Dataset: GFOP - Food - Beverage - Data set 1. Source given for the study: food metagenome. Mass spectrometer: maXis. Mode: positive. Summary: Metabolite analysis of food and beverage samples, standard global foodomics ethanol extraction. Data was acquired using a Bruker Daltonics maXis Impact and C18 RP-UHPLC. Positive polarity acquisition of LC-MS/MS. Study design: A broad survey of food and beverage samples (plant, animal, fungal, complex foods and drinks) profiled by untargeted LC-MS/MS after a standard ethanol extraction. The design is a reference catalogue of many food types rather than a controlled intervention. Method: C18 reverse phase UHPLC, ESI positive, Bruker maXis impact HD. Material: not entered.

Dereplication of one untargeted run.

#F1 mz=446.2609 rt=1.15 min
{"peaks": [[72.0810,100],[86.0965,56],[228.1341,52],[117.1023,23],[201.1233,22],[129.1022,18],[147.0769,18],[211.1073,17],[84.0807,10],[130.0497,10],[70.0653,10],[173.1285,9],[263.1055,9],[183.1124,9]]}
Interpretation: Ion C19H36N5O7+, likely [M+H]+ of C19H35N5O7; structure open.
Possible structures for C19H35N5O7 [M+H]+ (probability): 0.10 CC(C)CC(NC(=O)C(CO)NC(=O)C(CCC(N)=O)NC(=O)C(N)C(C)C)C(=O)O (in silico); 0.05 CCC(C)C(NC(=O)C(CO)NC(=O)C(CCC(N)=O)NC(=O)C(N)C(C)C)C(=O)O (in silico); 0.85 not listed
Peak assignments: m/z 70.0653 C4H8N+; m/z 72.0810 C4H10N+; m/z 84.0807 C5H10N+; m/z 86.0965 C5H12N+; m/z 117.1023 C5H13N2O+; m/z 129.1022 C6H13N2O+; m/z 130.0497 C5H8NO3+; m/z 147.0769 C5H11N2O3+; m/z 173.1285 C8H17N2O2+; m/z 183.1124 C9H15N2O2+; m/z 201.1233 C9H17N2O3+; m/z 211.1073 C10H15N2O3+; m/z 228.1341 C10H18N3O3+

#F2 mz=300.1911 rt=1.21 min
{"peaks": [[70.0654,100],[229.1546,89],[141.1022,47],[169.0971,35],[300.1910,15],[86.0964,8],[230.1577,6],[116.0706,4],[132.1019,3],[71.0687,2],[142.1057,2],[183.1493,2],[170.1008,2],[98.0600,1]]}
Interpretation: Level 3: related to the [M+H]+ ion of diprotin A, CCC(C)C(N)C(=O)N1CCCC1C(=O)NC(C(=O)O)C(C)CC, with -C3H6 (-42.0470 Da). That gives C14H25N3O4 ([M+H]+).
Peak assignments: m/z 70.0654 C4H8N+; m/z 86.0964 C5H12N+; m/z 98.0600 C5H8NO+; m/z 116.0706 C5H10NO2+; m/z 132.1019 C6H14NO2+; m/z 141.1022 C7H13N2O+; m/z 169.0971 C8H13N2O2+; m/z 183.1493 C10H19N2O+; m/z 229.1546 C11H21N2O3+; m/z 300.1910 precursor

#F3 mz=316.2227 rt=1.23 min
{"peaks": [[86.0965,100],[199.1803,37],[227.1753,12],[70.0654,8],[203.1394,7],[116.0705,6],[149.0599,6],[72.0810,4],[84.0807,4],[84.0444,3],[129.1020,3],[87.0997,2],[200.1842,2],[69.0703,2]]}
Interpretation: Ion C15H30N3O4+, likely [M+H]+ of C15H29N3O4; structure open.
Peak assignments: m/z 70.0654 C4H8N+; m/z 72.0810 C4H10N+; m/z 86.0965 C5H12N+; m/z 116.0705 C5H10NO2+; m/z 149.0599 C9H9O2+; m/z 199.1803 C11H23N2O+; m/z 203.1394 C9H19N2O3+; m/z 227.1753 C12H23N2O2+

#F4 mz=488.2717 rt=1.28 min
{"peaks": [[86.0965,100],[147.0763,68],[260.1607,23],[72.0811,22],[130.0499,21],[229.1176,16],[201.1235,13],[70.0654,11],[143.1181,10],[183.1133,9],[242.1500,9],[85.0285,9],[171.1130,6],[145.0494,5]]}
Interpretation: Ion C21H38N5O8+, likely [M+H]+ of C21H37N5O8; structure open.
Peak assignments: m/z 70.0654 C4H8N+; m/z 72.0811 C4H10N+; m/z 85.0285 C4H5O2+; m/z 86.0965 C5H12N+; m/z 130.0499 C5H8NO3+; m/z 143.1181 C7H15N2O+; m/z 145.0494 C6H9O4+; m/z 147.0763 C5H11N2O3+; m/z 171.1130 C8H15N2O2+; m/z 183.1133 C9H15N2O2+; m/z 201.1235 C9H17N2O3+; m/z 229.1176 C10H17N2O4+; m/z 242.1500 C11H20N3O3+; m/z 260.1607 C11H22N3O4+

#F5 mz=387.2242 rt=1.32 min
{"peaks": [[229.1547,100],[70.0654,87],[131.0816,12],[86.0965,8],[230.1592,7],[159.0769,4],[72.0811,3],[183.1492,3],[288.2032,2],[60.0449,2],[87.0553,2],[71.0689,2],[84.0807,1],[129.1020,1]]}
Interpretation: Ion C17H31N4O6+, likely [M+H]+ of C17H30N4O6; structure open.
Possible structures for C17H30N4O6 [M+H]+ (probability): 0.05 CC(C)CC(NC(=O)C1CCCN1C(=O)C(C)NC(=O)C(N)CO)C(=O)O (in silico); 0.05 CCC(C)C(NC(=O)C1CCCN1C(=O)C(C)NC(=O)C(N)CO)C(=O)O (in silico); 0.90 not listed
Peak assignments: m/z 70.0654 C4H8N+; m/z 86.0965 C5H12N+; m/z 131.0816 C5H11N2O2+; m/z 229.1547 C11H21N2O3+

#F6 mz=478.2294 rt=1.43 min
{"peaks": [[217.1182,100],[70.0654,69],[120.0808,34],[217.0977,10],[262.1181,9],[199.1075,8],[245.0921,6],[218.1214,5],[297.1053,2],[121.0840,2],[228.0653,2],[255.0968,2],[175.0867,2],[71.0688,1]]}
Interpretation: Composition C22H32N5O7+; not identified further.
Peak assignments: m/z 70.0654 C4H8N+; m/z 120.0808 C8H10N+; m/z 199.1075 C9H15N2O3+; m/z 217.0977 C12H13N2O2+; m/z 217.1182 C9H17N2O4+; m/z 245.0921 C13H13N2O3+; m/z 262.1181 C13H16N3O3+

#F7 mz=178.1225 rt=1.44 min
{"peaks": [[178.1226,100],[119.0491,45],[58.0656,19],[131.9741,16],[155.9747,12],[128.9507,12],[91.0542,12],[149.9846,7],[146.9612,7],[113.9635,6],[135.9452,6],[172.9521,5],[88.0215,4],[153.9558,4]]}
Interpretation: Composition C11H16NO+; not identified further.
Possible structures for C11H16NO [M]+ (probability): 0.30 (2-formylphenyl)methyl-trimethylazanium, C[N+](C)(C)Cc1ccccc1C=O; 0.27 (3-formylphenyl)methyl-trimethylazanium, C[N+](C)(C)Cc1cccc(C=O)c1; 0.10 trimethyl(phenacyl)azanium, C[N+](C)(C)CC(=O)c1ccccc1; 0.08 (4-formylphenyl)methyl-trimethylazanium, C[N+](C)(C)Cc1ccc(C=O)cc1; 0.25 not listed
Peak assignments: m/z 58.0656 C3H8N+; m/z 91.0542 C7H7+; m/z 119.0491 C8H7O+; m/z 178.1226 precursor

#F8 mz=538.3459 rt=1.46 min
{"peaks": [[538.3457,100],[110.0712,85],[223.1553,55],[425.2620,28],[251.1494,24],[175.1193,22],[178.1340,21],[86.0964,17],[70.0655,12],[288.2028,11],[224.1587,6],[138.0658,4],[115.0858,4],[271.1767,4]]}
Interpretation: Ion C24H44N9O5+, likely [M+H]+ of C24H43N9O5; structure open.
Peak assignments: m/z 70.0655 C4H8N+; m/z 86.0964 C5H12N+; m/z 110.0712 C5H8N3+; m/z 115.0858 C5H11N2O+; m/z 138.0658 C6H8N3O+; m/z 175.1193 C6H15N4O2+; m/z 178.1340 C10H16N3+; m/z 223.1553 C11H19N4O+; m/z 251.1494 C12H19N4O2+; m/z 271.1767 C12H23N4O3+; m/z 288.2028 C12H26N5O3+; m/z 425.2620 C18H33N8O4+; m/z 538.3457 precursor
